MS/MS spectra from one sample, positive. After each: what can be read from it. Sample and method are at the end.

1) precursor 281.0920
strong (>30%): 281.0923 [C16H13N2O3+ precursor] 235.0863 [C15H11N2O+ loss of CH2O2] 237.1019 [C15H13N2O+ loss of CO2] 222.0786 [C14H10N2O+•]
medium (5-30%): 263.0806 [C16H11N2O2+ loss of H2O] 219.0925 [C15H11N2+ loss of CH2O3] 236.0898 238.1058 221.0746 253.0957 223.0847 233.0433
weak (<5%): 220.0943 207.0904 264.0850 225.1010 211.0876 193.0793 205.0500
-> Likely formula C16H12N2O3 ([M+H]+, ion C16H13N2O3+). Observed at 215 s.

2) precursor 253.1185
strong (>30%): 235.1077 [C12H15N2O3+ loss of H2O] 147.0914 [C9H11N2+] 161.1072 [C10H13N2+ loss of C2H4O4] 207.1129 [C11H15N2O2+ loss of CH2O2]
medium (5-30%): 175.0868 [C10H11N2O+ loss of C2H6O3] 217.0969 [C12H13N2O2+ loss of 2 H2O] 165.1028 [C9H13N2O+ loss of C3H4O3] 162.1118 148.0961 133.0771 189.1004 193.0979 [C10H13N2O2+ loss of C2H4O2] 236.1095 208.1162
weak (<5%): 160.1110 163.1214 146.0819 161.0693
-> Likely formula C12H16N2O4 ([M+H]+, ion C12H17N2O4+). Class: Diazines. Observed at 216 s.
Structure candidates for C12H16N2O4 [M+H]+, most likely first: 3-ethyl-2,5-pyrazinedipropanoic acid, CCc1nc(CCC(=O)O)cnc1CCC(=O)O, p=0.43; Cc1nc(CCC(=O)O)c(C)nc1CCC(=O)O, p=0.11; O=C(O)CCCc1cnc(CCCC(=O)O)cn1 (in silico), p=0.03; none of these, p=0.43

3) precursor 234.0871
strong (>30%): 162.1028 [C9H12N3+ loss of C2O3] 95.0611 [C5H7N2+] 160.0869 [C9H10N3+ loss of C2H2O3] 119.0731 [C8H9N+•] 133.0754 [C8H9N2+]
medium (5-30%): 216.0769 [C11H10N3O2+ loss of H2O] 190.1228 188.0801 172.1116 118.0660 [C8H8N+] 143.0606 [C9H7N2+ loss of C2H5NO3] 120.0800 [C8H10N+] 163.1054 161.0886 103.0560 91.0546 [C7H7+] 134.0787 131.0844 132.0677 157.0882 98.9756
weak (<5%): 217.0793 96.0645 191.1253 144.0606 106.0641 68.0526 145.0757 80.0493 159.0803 117.0553
-> Likely formula C11H11N3O3 ([M+H]+, ion C11H12N3O3+). Observed at 56 s.

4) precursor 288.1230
strong (>30%): 288.1227 [C16H18NO4+ precursor] 212.1067 [C14H14NO+ loss of C2H4O3] 270.1124 [C16H16NO3+ loss of H2O] 242.1167 [C15H16NO2+ loss of CH2O2]
medium (5-30%): 198.0906 [C13H12NO+ loss of C3H6O3] 229.1094 [C14H15NO2+•] 199.0986 [C13H13NO+•] 196.1121 [C14H14N+ loss of C2H4O4] 211.0992 [C14H13NO+•] 224.1074 [C15H14NO+ loss of CH2O2 + H2O] 170.0971 [C12H12N+] 228.1013 [C14H14NO2+ loss of C2H4O2] 183.1046 [C13H13N+•] 184.1117 [C13H14N+] 226.0869 [C14H12NO2+ loss of C2H6O2] 182.0965 [C13H12N+] 210.0906 [C14H12NO+ loss of C2H6O3] 200.1058 240.1028 [C15H14NO2+ loss of CH4O2] 213.1122 286.1073 186.0919 [C12H12NO+] 241.1082 214.0870 [C13H12NO2+ loss of C3H6O2] 239.0905 171.1015 156.0810 [C11H10N+] 184.0741 [C9H12O4+•] 271.1159 257.1033 172.0751 [C11H10NO+] 242.0827 [C14H12NO3+ loss of C2H6O] 155.0751 243.1211 230.1146 202.0830
-> Likely formula C16H17NO4 ([M+H]+, ion C16H18NO4+). Observed at 182 s.

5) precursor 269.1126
strong (>30%): 178.0865 [C10H12NO2+ loss of C2H5NO3] 134.0967 [C9H12N+] 205.0981 [C11H13N2O2+ loss of CH2O2 + H2O]
medium (5-30%): 149.0112 161.1082 [C10H13N2+] 135.0999 117.0745 179.0881 109.0272 131.0032 134.0716 133.0881 162.0930 160.0770
weak (<5%): 124.0393 [C6H6NO2+] 125.0194 205.0461
-> Likely formula C12H16N2O5 ([M+H]+, ion C12H17N2O5+). Observed at 116 s.
Structure candidates for C12H16N2O5 [M+H]+, most likely first: NC(CCCCn1c(C=O)ccc1C(=O)O)C(=O)O (in silico), p=0.19; none of these, p=0.81

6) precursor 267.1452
strong (>30%): 136.1122 [C9H14N+] 134.0961 [C9H12N+] 180.1006 [C8H12N4O+•] 179.1170 [C10H15N2O+ loss of C2H4N2O2] 109.0300
medium (5-30%): 162.0910 [C10H12NO+] 97.0286 [C5H5O2+] 178.1340 [C10H16N3+ loss of C2H3NO3] 122.0606 [C7H8NO+] 161.1095 127.0384 [C6H7O3+] 114.1018 [C5H12N3+] 119.0613 [C7H7N2+] 195.1620 145.0488 94.0656 [C6H8N+] 108.0813 [C7H10N+] 205.0973 [C11H13N2O2+ loss of CH6N2O] 207.1120 [C11H15N2O2+ loss of CH4N2O] 138.0512 164.1086 181.1045 222.1161 82.0652 [C5H8N+] 121.0875 81.0350 153.1377 137.1138 96.0455 110.0598 [C6H8NO+] 146.0971 [C10H12N+] 135.1022 133.0849 204.1152 208.0950 72.0826
-> Formula only (level 4): C12H18N4O3, [M+H]+. Observed at 48 s.

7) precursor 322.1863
strong (>30%): 230.1384 [C11H20NO4+ loss of C3H8O3] 286.1660 [C14H24NO5+ loss of 2 H2O] 212.1280 [C11H18NO3+] 304.1742 [C14H26NO6+ loss of H2O]
medium (5-30%): 128.1072 [C7H14NO+] 86.0973 [C5H12N+] 161.0694 160.1343 [C8H18NO2+] 238.1442 [C13H20NO3+ loss of CH8O4] 98.0982 144.1381 [C8H18NO+] 231.1420 127.0387 168.1024 [C9H14NO2+] 112.0408 287.1701 305.1801 87.0329 194.1168 116.0709 170.1181 [C9H16NO2+] 143.0589 164.1029
weak (<5%): 213.1299 156.0655 [C7H10NO3+] 138.0513 230.1050 152.1070 [C9H14NO+] 166.1232 69.0702 [C5H9+] 142.0528 131.0013 98.0601 144.0656 195.0856
-> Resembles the [M+H]+ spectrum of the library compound (CC(C)(C)C(N)C(=O)OCC(=O)C(O)C(O)C(O)CO, m/z 294.1547); the precursor differs by +C2H4. 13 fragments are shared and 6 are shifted. Formula C14H27NO7, [M+H]+. Treat the relationship as a lead only. Observed at 151 s.

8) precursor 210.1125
strong (>30%): 96.0449 [C5H6NO+]
medium (5-30%): 122.0241 [C6H4NO2+ loss of C5H12O] 210.1112 [C11H16NO3+ precursor] 97.0483
weak (<5%): 152.0360 80.0516 120.0821 122.0984 138.1273
-> Likely formula C11H15NO3 ([M+H]+, ion C11H16NO3+). Observed at 76 s.

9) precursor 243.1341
strong (>30%): 84.0453 [C4H6NO+] 86.0975 132.1024 [C6H14NO2+]
medium (5-30%): 197.1289 [C10H17N2O2+ loss of CH2O2] 91.0544 [C7H7+] 131.0487 [C9H7O+] 152.1079 [C9H14NO+ loss of C2H5NO3] 142.9925 154.0808
weak (<5%): 81.0339 [C5H5O+] 109.0276 [C6H5O2+]
-> Composition C11H19N2O4+; not identified further. Observed at 176 s.

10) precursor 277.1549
strong (>30%): 136.0759 [C8H10NO+] 107.0501 [C7H7O+]
medium (5-30%): 119.0488 [C8H7O+] 204.1377 [C13H18NO+ loss of C2H3NO2] 171.1133 [C8H15N2O2+] 91.0549 [C7H7+] 114.0906 [C6H12NO+] 137.0788 121.0643 [C8H9O+] 135.0698
weak (<5%): 232.1282 80.0492 120.0795 108.0561 147.0423
-> Formula C15H20N2O3, ion [M+H]+. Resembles Cyclo(Tyr-Leu) (CC(C)CC1NC(=O)C(Cc2ccc(O)cc2)NC1=O) but not peak for peak; possibly an isomer. Observed at 187 s.

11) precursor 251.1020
strong (>30%): 161.0714 [C9H9N2O+ loss of C3H6O3] 173.0710 [C10H9N2O+ loss of C2H6O3] 187.0859 [C11H11N2O+ loss of CH2O2 + H2O]
medium (5-30%): 185.0689 [C8H11NO4+•] 160.0624 [C9H8N2O+•] 159.0549 [C9H7N2O+ loss of C3H8O3] 215.0829 [C12H11N2O2+ loss of 2 H2O] 233.0904 162.0775 132.0488 197.0735 216.0847 131.0588 189.0679 159.0919 [C10H11N2+ loss of C2H4O4] 174.0788 145.0736 157.0756 [C10H9N2+ loss of C2H6O4] 203.0797 109.0260 188.0915 144.0691
weak (<5%): 186.0745
-> Likely formula C12H14N2O4 ([M+H]+, ion C12H15N2O4+). Observed at 174 s.
Structure candidates for C12H14N2O4 [M+H]+, most likely first: 2-(furan-2-yl)-5-(2S,3S,4-trihydroxybutyl)pyrazine, OCC(O)C(O)Cc1cnc(-c2ccco2)cn1, p=0.19; OCC(O)C(O)C(O)c1cnc2ccccc2n1, p=0.12; 2-(furan-2-yl)-6-(2S,3S,4-trihydroxybutyl)pyrazine, OCC(O)C(O)Cc1cncc(-c2ccco2)n1, p=0.09; none of these, p=0.60

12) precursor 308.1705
strong (>30%): 216.1230 [C10H18NO4+ loss of C3H8O3] 219.0651 272.1495 [C13H22NO5+ loss of 2 H2O] 198.1125 [C10H16NO3+] 147.0436 [C9H7O2+] 290.1590 [C13H24NO6+ loss of H2O] 173.0601
medium (5-30%): 146.1169 [C7H16NO2+] 224.1267 154.0868 [C8H12NO2+] 223.0570 161.0672 127.0395 [C6H7O3+] 230.1381 [C11H20NO4+ loss of C2H6O3] 191.0690 114.0925 150.0917 [C9H12NO+] 180.1017 [C10H14NO2+] 137.0602 [C8H9O2+] 111.0440 [C6H7O2+] 220.0700 177.0547 [C10H9O3+] 273.1542 145.0641 [C10H9O+] 201.0531 143.0582 212.1274 [C11H18NO3+ loss of C2H8O4] 97.0289 [C5H5O2+] 217.1270 156.1033 151.0756 [C9H11O2+] 130.1230 [C7H16NO+] 168.1041 121.0637 179.0702 [C10H11O3+] 199.1166
-> Likely formula C13H25NO7 ([M+H]+, ion C13H26NO7+). Class: Carboxylic acids and derivatives. Observed at 51 s.

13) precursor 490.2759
strong (>30%): 216.1229 [C10H18NO4+] 230.1388 [C11H20NO4+] 454.2548 [C22H36N3O7+ loss of 2 H2O] 212.1294 [C11H18NO3+] 263.1760 [C15H23N2O2+] 406.2332 [C21H32N3O5+ loss of CH8O4] 311.1971 [C16H27N2O4+]
medium (5-30%): 198.1130 [C10H16NO3+] 248.1487 [C11H22NO5+] 150.0917 [C9H12NO+] 408.2552 293.1827 455.2581 407.2368 215.1397 [C10H19N2O3+] 438.2627 234.1339 [C10H20NO5+] 436.2441 [C22H34N3O6+ loss of 3 H2O] 309.1819 [C16H25N2O4+] 217.1270 291.1742 455.1524 472.2635 [C22H38N3O8+ loss of H2O] 194.1176 [C11H16NO2+] 180.1027 [C10H14NO2+] 231.1463 329.2090 [C16H29N2O5+] 341.1720 [C16H25N2O6+] 311.1008 164.1078 [C10H14NO+] 232.1208 147.0429 473.1557 265.0997 182.1178 [C10H16NO2+] 229.1534
-> Likely formula C22H39N3O9 ([M+H]+, ion C22H40N3O9+). Observed at 186 s.

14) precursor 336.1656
strong (>30%): 272.1488 [C13H22NO5+ loss of CH2O2 + H2O] 212.1281 [C11H18NO3+] 194.1175 [C11H16NO2+]
medium (5-30%): 230.1379 [C11H20NO4+] 318.1558 [C14H24NO7+ loss of H2O] 138.0558 [C7H8NO2+] 128.1062 [C7H14NO+] 125.0481 [C6H7NO2+•] 300.1422 155.0334 [C7H7O4+] 210.1112 254.1404 [C13H20NO4+ loss of CH6O4] 240.1225 [C12H18NO4+ loss of C2H8O4] 145.0499 [C6H9O4+] 88.0400 [C3H6NO2+] 127.0379 109.0278 [C6H5O2+] 144.1028 [C7H14NO2+] 273.1549 111.0446 [C6H7O2+] 276.1447 [C12H22NO6+ loss of C2H4O2] 86.0971 [C5H12N+] 137.0602 [C8H9O2+] 143.0580 112.0403 [C5H6NO2+] 115.0395 [C5H7O3+] 156.1033 166.1221 [C10H16NO+] 185.0715 222.1112 203.0752 132.0987 120.0446 [C7H6NO+] 120.0825 164.1087 161.0695
-> Likely formula C14H25NO8 ([M+H]+, ion C14H26NO8+). Class: Carboxylic acids and derivatives. Observed at 38 s.

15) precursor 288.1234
strong (>30%): 288.1228 [C16H18NO4+ precursor] 244.0970 [C14H14NO3+ loss of C2H4O]
medium (5-30%): 245.1036 [C14H15NO3+•] 286.1080 270.1127 [C16H16NO3+ loss of H2O] 109.0280 [C6H5O2+] 242.0814 [C14H12NO3+ loss of C2H6O]
weak (<5%): 127.0392 [C6H7O3+] 108.0438 [C6H6NO+] 246.1072 126.0555 [C6H8NO2+] 128.0705 [C6H10NO2+] 243.0853 217.1082
-> Likely formula C16H17NO4 ([M+H]+, ion C16H18NO4+). Observed at 39 s.

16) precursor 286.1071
strong (>30%): 286.1074 [C16H16NO4+ precursor]
medium (5-30%): 269.1040 [C16H15NO3+•] 240.1008 [C15H14NO2+ loss of CH2O2]
weak (<5%): 258.1108 109.0293 [C6H5O2+] 212.0715 [C13H10NO2+ loss of C3H6O2] 268.0958 [C16H14NO3+ loss of H2O] 228.1035 [C14H14NO2+ loss of C2H2O2] 226.0864 [C14H12NO2+ loss of C2H4O2] 256.0950 111.0449 [C6H7O2+] 180.0671 178.0875 [C10H12NO2+] 241.1112 [C15H15NO2+•] 162.0900 270.1068 121.0637 242.0772 258.0775 [C14H12NO4+ loss of C2H4] 114.0528 144.1009 116.0701 [C5H10NO2+] 227.0918 182.0633 259.1183 241.0789 230.1177 [C14H16NO2+ loss of C2O2] 149.0099 191.0239 105.0693 [C8H9+] 162.0621 284.0705 201.0590 126.0948 128.0703 [C6H10NO2+] 132.0790
-> Composition C16H16NO4+; not identified further. Observed at 60 s.
Structure candidates for C16H15NO4 [M+H]+, most likely first: CC(O)C#CC1=C(N(C)C)C(=O)c2cccc(O)c2C1=O, p=0.14; CC(O)C#CC1=C(N(C)C)C(=O)c2c(O)cccc2C1=O, p=0.08; none of these, p=0.78

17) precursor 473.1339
strong (>30%): 156.0769 [C6H10N3O2+] 473.1345 [C18H25N4O9S+ precursor] 353.0907 108.0446 [C6H6NO+] 311.0801
medium (5-30%): 156.0110 [C6H6NO2S+] 286.0923 [C12H16NO7+] 318.0641 [C12H16NO7S+] 218.0247 354.0921 145.0503 124.0400 [C6H6NO2+] 153.0423 127.0391 [C6H7O3+] 236.0334 155.0691 92.0489 [C6H6N+] 270.0971 [C12H16NO6+] 85.0288 [C4H5O2+] 245.1031 355.0892 [C13H15N4O8+] 383.1037 312.0847 157.0794 252.0870 [C12H14NO5+] 287.1075
weak (<5%): 122.0610 [C7H8NO+] 254.0981 [C7H16N3O7+] 236.0958 [C9H18NO4S+] 319.0638 134.0581 313.0796 154.0573 109.0508 109.0298 244.0987
-> Likely formula C18H24N4O9S ([M+H]+, ion C18H25N4O9S+). Observed at 220 s.
Structure candidates for C18H24N4O9S [M+H]+, most likely first: COc1cc(NS(=O)(=O)c2ccc(NC3OC(CO)C(O)C(O)C3O)cc2)nc(OC)n1 (in silico), p=0.18; none of these, p=0.82

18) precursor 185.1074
strong (>30%): 144.0807 [C10H10N+ loss of C2H3N] 185.1067 [C12H13N2+ precursor]
medium (5-30%): 168.0802 [C12H10N+ loss of NH3] 170.0841 [C11H10N2+•] 169.0756 [C11H9N2+ loss of CH4] 143.0715 167.0726 [C12H9N+•] 142.0636 115.0557 141.0700 [C11H9+ loss of CH4N2] 145.0839 109.0276 156.0816 [C11H10N+ loss of CH3N]
weak (<5%): 91.0547 [C7H7+ loss of C5H6N2] 130.0649 [C9H8N+ loss of C3H5N] 158.0986 105.0725 128.0611 125.0249 68.0511 117.0695 118.0635 118.9399
-> Composition C12H13N2+; not identified further. Class: Harmala alkaloids. Observed at 199 s.

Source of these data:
Source given for the study: food metagenome
Acquired on: maXis
Extract: ethanol
Method: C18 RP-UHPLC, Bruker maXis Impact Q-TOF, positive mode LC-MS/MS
Material: food and beverage
Study: Global Foodomics dataset 3500
Tags: food
Accession: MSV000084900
